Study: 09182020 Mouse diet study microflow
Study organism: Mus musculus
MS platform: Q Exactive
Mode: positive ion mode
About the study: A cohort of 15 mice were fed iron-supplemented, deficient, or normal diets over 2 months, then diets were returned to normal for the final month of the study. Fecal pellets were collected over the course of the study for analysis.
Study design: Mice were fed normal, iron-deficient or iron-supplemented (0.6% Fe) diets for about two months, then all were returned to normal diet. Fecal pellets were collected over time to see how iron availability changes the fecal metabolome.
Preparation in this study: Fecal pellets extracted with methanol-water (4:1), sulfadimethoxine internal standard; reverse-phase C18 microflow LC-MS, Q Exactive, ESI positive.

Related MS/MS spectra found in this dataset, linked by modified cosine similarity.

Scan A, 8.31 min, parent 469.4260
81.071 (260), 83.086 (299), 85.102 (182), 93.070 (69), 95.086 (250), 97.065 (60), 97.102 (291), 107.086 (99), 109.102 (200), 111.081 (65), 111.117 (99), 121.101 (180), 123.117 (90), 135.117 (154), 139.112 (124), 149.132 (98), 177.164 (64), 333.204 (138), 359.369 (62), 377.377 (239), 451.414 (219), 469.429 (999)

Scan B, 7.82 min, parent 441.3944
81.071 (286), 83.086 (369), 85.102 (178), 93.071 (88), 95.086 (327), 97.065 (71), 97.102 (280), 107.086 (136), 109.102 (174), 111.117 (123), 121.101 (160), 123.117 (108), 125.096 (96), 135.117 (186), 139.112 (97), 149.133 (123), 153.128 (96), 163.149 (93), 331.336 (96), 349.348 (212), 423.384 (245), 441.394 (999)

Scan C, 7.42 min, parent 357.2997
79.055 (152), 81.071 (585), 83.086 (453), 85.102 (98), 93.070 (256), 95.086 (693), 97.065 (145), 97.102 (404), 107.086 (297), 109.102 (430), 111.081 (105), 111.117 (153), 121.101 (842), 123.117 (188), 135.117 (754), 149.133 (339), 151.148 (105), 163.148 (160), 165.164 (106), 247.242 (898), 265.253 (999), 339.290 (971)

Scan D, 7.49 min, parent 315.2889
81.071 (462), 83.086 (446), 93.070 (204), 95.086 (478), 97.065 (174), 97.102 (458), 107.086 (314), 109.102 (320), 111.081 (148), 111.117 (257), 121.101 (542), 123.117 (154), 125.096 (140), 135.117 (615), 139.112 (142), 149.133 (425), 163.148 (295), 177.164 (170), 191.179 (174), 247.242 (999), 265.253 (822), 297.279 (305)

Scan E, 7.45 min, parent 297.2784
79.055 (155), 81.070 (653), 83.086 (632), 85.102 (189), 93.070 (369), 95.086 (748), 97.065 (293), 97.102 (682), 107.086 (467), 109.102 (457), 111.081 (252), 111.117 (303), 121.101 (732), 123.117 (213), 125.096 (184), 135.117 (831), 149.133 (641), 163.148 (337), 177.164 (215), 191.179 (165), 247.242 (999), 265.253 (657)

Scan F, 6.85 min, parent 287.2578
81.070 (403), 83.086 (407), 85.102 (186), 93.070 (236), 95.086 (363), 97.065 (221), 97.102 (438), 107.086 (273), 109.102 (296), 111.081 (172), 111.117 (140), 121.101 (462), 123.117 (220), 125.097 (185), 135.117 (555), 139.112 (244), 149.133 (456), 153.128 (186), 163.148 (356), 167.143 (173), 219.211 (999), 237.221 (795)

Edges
D to C: +42.011, +C2H2O
C to B: +84.095, +C6H12
C to A: +112.126, +C8H16
E to D: +18.010, +H2O
F to D: +28.031, +C2H4

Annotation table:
C: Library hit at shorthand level: MG 18:1 | C21H40O4 | [M+H]+. Double-bond position and branching are not determined.
D: C19H39O3+; most likely C19H38O3 as [M+H]+. No structure assigned. Class: Fatty Acyls. Estimated probability 0.97.
B: The ion is C27H53O4+. Estimated probability 1.00.
A: The ion is C29H57O4+. Estimated probability 0.99.
E: The ion is C19H37O2+. Class: Fatty Acyls. Estimated probability 1.00.
F: C17H35O3+; most likely C17H34O3 as [M+H]+. No structure assigned. Class: Fatty Acyls. Estimated probability 0.99.
